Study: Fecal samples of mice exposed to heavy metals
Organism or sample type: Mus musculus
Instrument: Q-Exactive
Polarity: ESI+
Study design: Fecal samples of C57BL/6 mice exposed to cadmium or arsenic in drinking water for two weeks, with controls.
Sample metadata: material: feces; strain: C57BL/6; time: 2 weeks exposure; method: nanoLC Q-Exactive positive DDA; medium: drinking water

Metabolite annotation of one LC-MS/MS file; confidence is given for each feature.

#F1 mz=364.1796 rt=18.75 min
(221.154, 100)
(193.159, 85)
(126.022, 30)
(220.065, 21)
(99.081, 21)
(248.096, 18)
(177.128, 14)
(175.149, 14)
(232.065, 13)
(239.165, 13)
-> C16H30NO6S+; most likely C16H29NO6S as [M+H]+. No structure assigned. Class: Fatty Acyls. Confidence 0.92.
Fragment ions: 248.096: C10H18NO4S+; 239.165: C14H23O3+; 232.065: C9H14NO4S+; 221.154: C14H21O2+; 220.065: C8H14NO4S+; 193.159: C13H21O+; 177.128: C12H17O+; 175.149: C13H19+; 126.022: C2H8NO3S+; 99.081: C6H11O+
Ranked candidates for C16H29NO6S [M+H]+: CCCCCC(=O)CCC(=O)CCCCC(=O)NCCS(=O)(=O)O (in silico) 0.15; CCCCCC(=O)CCCC(=O)CCCC(=O)NCCS(=O)(=O)O (in silico) 0.03; not listed 0.82

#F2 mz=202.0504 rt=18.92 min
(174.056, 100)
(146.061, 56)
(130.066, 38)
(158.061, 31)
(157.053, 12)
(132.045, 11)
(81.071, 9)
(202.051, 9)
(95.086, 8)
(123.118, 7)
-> Ion formula C11H8NO3+; adduct and structure open. Confidence 0.99.
Fragment ions: 202.051: C11H8NO3+ (precursor); 174.056: C10H8NO2+ loss of CO; 158.061: C10H8NO+ loss of CO2; 157.053: C10H7NO+•; 146.061: C9H8NO+ loss of C2O2; 132.045: C8H6NO+ loss of C3H2O2; 130.066: C9H8N+ loss of C2O3

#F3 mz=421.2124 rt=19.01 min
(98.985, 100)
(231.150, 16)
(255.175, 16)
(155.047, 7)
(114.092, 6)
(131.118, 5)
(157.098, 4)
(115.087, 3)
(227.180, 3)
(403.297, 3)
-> Ion formula C16H39O8P2+; adduct and structure open. Class: Organic phosphoric acids and derivatives. Confidence 0.94.
Fragment ions: 155.047: C4H12O4P+; 98.985: H4O4P+
Ranked candidates for C8H19O4P [2M+H]+: Di-n-butyl phosphate, CCCCOP(=O)(O)OCCCC 0.17; not listed 0.83

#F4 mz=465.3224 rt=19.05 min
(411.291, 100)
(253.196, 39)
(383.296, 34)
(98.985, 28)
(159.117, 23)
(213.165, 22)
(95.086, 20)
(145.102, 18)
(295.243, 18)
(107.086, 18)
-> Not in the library, but it fragments like Varanic acid (CC(CCC(O)C(C)C(=O)O)C1CCC2C3C(O)CC4CC(O)CCC4(C)C3CC(O)C12C) offset by -2.0157 = -H2. 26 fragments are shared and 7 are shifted. Ion C27H45O6+, neutral C27H44O6. Treat the relationship as a lead only.
Fragment ions: 411.291: C27H39O3+ loss of 3 H2O; 253.196: C19H25+; 213.165: C16H21+; 159.117: C12H15+; 145.102: C11H13+; 107.086: C8H11+; 95.086: C7H11+

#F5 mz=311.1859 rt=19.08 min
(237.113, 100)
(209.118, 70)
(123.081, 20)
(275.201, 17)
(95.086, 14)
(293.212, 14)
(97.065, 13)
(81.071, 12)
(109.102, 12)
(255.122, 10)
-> Ion formula probably C17H27O5+. Confidence 0.89.
Fragment ions: 237.113: C13H17O4+ loss of C4H10O; 209.118: C12H17O3+; 123.081: C8H11O+; 109.102: C8H13+; 97.065: C6H9O+; 95.086: C7H11+; 81.071: C6H9+

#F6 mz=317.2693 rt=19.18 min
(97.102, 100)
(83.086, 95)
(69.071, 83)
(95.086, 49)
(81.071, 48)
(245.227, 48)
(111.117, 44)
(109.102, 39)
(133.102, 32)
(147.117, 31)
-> Level 3: related to FA 18:1;O2, with +H2 (+2.0157 Da). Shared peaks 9, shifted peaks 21. Formula C18H36O4, [M+H]+. The link is tentative.
Fragment ions: 147.117: C11H15+; 133.102: C10H13+; 111.117: C8H15+; 109.102: C8H13+; 97.102: C7H13+; 95.086: C7H11+; 83.086: C6H11+; 81.071: C6H9+; 69.071: C5H9+

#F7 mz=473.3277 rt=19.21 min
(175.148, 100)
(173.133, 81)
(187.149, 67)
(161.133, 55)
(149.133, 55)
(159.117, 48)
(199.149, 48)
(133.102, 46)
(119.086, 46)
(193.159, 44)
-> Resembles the [M+H]+ spectrum of ilexgeninA (CC1CCC2(C(=O)O)CCC3(C)C(=CCC4C5(C)CCC(O)C(C)(C(=O)O)C5CCC43C)C2C1(C)O, m/z 503.3367); the precursor differs by -CH2O. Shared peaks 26, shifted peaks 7. So [M+H]+ of C29H44O5. The formula is firmer than the structure.
Fragment ions: 199.149: C15H19+; 193.159: C13H21O+; 187.149: C14H19+; 175.148: C13H19+; 173.133: C13H17+; 161.133: C12H17+; 159.117: C12H15+; 149.133: C11H17+; 133.102: C10H13+; 119.086: C9H11+

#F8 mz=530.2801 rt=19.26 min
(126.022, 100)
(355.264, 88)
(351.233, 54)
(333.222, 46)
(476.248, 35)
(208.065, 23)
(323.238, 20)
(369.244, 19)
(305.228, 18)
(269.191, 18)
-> C26H44NO8S+; most likely C26H43NO8S as [M+H]+. No structure assigned. Class: Steroids and steroid derivatives. Confidence 0.94.
Fragment ions: 476.248: C26H38NO5S+ loss of 3 H2O; 369.244: C24H33O3+; 355.264: C24H35O2+; 351.233: C24H31O2+; 333.222: C24H29O+; 323.238: C23H31O+; 305.228: C23H29+; 269.191: C19H25O+; 208.065: C7H14NO4S+; 126.022: C2H8NO3S+
Ranked candidates for C26H43NO8S [M+H]+: CC(C=CC(=O)NCCS(=O)(=O)O)C1CCC2C3C(O)C(O)C4CC(O)CCC4(C)C3CC(O)C12C 0.27; CC(C=CC(=O)NCCS(=O)(=O)O)C1CCC2C3C(O)C(O)C4CC(O)C(O)CC4(C)C3CCC12C (in silico) 0.03; not listed 0.70

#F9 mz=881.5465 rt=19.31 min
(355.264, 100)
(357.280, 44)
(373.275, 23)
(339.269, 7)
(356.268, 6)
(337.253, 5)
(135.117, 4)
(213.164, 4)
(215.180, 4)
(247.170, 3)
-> Unknown.

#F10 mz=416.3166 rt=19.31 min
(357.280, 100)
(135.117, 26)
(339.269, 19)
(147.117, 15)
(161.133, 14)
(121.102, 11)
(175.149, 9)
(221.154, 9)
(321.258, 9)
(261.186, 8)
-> Ion formula C26H42NO3+; adduct and structure open. Class: Steroids and steroid derivatives. Confidence 0.96.
Fragment ions: 357.280: C24H37O2+ loss of C2H5NO; 339.269: C24H35O+ loss of C2H7NO2; 321.258: C24H33+ loss of C2H9NO3; 261.186: C17H25O2+; 221.154: C14H21O2+; 175.149: C13H19+; 161.133: C12H17+; 147.117: C11H15+; 135.117: C10H15+; 121.102: C9H13+

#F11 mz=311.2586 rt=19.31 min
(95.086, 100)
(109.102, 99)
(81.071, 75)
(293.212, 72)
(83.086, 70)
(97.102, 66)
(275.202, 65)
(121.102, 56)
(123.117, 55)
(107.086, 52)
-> Ion formula C19H35O3+; adduct and structure open. Confidence 1.00.
Fragment ions: 123.117: C9H15+; 121.102: C9H13+; 109.102: C8H13+; 107.086: C8H11+; 97.102: C7H13+; 95.086: C7H11+; 83.086: C6H11+; 81.071: C6H9+

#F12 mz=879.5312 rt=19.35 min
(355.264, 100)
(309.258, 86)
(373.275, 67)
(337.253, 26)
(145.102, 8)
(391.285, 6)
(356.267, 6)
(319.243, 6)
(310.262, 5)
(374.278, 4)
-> No confident match or formula.

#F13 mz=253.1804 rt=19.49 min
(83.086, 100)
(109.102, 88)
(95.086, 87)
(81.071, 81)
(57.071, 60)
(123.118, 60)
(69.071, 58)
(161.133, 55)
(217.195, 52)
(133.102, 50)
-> Level 3: related to the [M+H]+ ion of b-Caryophyllene oxide, C=C1CCC2OC2(C)CCC2C1CC2(C)C, with +O2 (+31.9898 Da). (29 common, 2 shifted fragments) Likely C15H24O3, observed as [M+H]+. The link is tentative.
Fragment ions: 161.133: C12H17+ loss of C3H8O3; 133.102: C10H13+; 123.118: C9H15+; 109.102: C8H13+; 95.086: C7H11+; 83.086: C6H11+; 81.071: C6H9+; 69.071: C5H9+; 57.071: C4H9+

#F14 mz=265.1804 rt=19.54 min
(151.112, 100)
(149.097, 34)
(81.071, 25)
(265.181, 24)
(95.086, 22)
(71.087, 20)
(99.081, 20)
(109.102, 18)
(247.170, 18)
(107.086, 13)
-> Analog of FA 18:3;O; mass difference -30.0470, -C2H6. (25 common, 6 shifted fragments) Formula C16H24O3, [M+H]+. The link is tentative.
Fragment ions: 265.181: C16H25O3+ (precursor); 247.170: C16H23O2+ loss of H2O; 151.112: C10H15O+; 149.097: C10H13O+; 109.102: C8H13+; 107.086: C8H11+; 99.081: C6H11O+; 95.086: C7H11+; 81.071: C6H9+; 71.087: C5H11+

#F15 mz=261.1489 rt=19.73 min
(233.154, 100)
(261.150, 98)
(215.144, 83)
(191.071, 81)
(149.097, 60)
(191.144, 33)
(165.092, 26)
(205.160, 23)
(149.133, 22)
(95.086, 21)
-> Ion formula C16H21O3+; adduct and structure open. Confidence 0.99.
Fragment ions: 261.150: C16H21O3+ (precursor); 233.154: C15H21O2+ loss of CO; 215.144: C15H19O+ loss of CH2O2; 205.160: C14H21O+ loss of C2O2; 191.144: C13H19O+ loss of C3H2O2; 191.071: C11H11O3+ loss of C5H10; 165.092: C10H13O2+ loss of C6H8O; 149.133: C11H17+; 149.097: C10H13O+; 95.086: C7H11+

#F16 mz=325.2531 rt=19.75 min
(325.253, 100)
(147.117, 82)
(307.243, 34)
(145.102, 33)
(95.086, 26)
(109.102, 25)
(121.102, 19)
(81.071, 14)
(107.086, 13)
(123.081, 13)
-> Ion formula C23H33O+; adduct and structure open. Confidence 0.99.
Fragment ions: 325.253: C23H33O+ (precursor); 307.243: C23H31+ loss of H2O; 147.117: C11H15+; 145.102: C11H13+; 123.081: C8H11O+; 121.102: C9H13+; 109.102: C8H13+; 107.086: C8H11+; 95.086: C7H11+; 81.071: C6H9+

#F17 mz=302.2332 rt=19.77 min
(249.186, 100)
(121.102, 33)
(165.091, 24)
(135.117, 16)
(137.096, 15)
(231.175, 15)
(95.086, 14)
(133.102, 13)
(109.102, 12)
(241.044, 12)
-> C16H32NO4+; most likely C16H28O4 as [M+NH4]+. No structure assigned. Confidence 0.98.
Fragment ions: 249.186: C16H25O2+ loss of 2 H2O + NH3; 165.091: C10H13O2+; 137.096: C9H13O+; 135.117: C10H15+; 133.102: C10H13+; 121.102: C9H13+; 109.102: C8H13+; 95.086: C7H11+

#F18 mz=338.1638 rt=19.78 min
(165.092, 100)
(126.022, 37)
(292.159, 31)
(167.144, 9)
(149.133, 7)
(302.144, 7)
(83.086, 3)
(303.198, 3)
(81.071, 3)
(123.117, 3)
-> Ion C14H28NO6S+; neutral C14H27NO6S, RDBE 2; structure open.
Fragment ions: 302.144: C14H24NO4S+ loss of 2 H2O; 292.159: C13H26NO4S+ loss of CH2O2; 167.144: C11H19O+; 165.092: C10H13O2+; 149.133: C11H17+; 126.022: C2H8NO3S+

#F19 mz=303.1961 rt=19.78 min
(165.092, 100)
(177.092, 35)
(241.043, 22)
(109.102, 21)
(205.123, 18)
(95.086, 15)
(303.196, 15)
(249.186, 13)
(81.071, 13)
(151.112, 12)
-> Ion formula C19H27O3+; adduct and structure open. Confidence 1.00.
Fragment ions: 303.196: C19H27O3+ (precursor); 249.186: C16H25O2+ loss of C3H2O; 205.123: C13H17O2+ loss of C6H10O; 177.092: C11H13O2+; 165.092: C10H13O2+; 151.112: C10H15O+; 109.102: C8H13+; 95.086: C7H11+; 81.071: C6H9+

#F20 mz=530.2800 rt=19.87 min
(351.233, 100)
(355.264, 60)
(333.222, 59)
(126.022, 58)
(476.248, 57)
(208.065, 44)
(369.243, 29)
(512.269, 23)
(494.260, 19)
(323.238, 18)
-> C26H44NO8S+; most likely C26H43NO8S as [M+H]+. No structure assigned. Class: Steroids and steroid derivatives. Confidence 0.96.
Fragment ions: 512.269: C26H42NO7S+ loss of H2O; 494.260: C26H40NO6S+ loss of 2 H2O; 476.248: C26H38NO5S+ loss of 3 H2O; 369.243: C24H33O3+; 355.264: C24H35O2+; 351.233: C24H31O2+; 333.222: C24H29O+; 323.238: C23H31O+; 208.065: C7H14NO4S+; 126.022: C2H8NO3S+
Ranked candidates for C26H43NO8S [M+H]+: CC(C=CC(=O)NCCS(=O)(=O)O)C1CCC2C3C(O)C(O)C4CC(O)CCC4(C)C3CC(O)C12C 0.10; not listed 0.90

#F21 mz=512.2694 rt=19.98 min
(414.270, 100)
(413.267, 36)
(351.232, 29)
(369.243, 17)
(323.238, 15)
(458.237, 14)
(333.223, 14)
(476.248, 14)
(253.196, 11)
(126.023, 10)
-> Ion formula C26H42NO7S+; adduct and structure open. Class: Steroids and steroid derivatives. Confidence 0.99.
Fragment ions: 476.248: C26H38NO5S+ loss of 2 H2O; 458.237: C26H36NO4S+ loss of 3 H2O; 414.270: C22H40NO4S+ loss of C4H2O3; 351.232: C24H31O2+; 333.223: C24H29O+; 323.238: C23H31O+; 253.196: C19H25+; 126.023: C2H8NO3S+
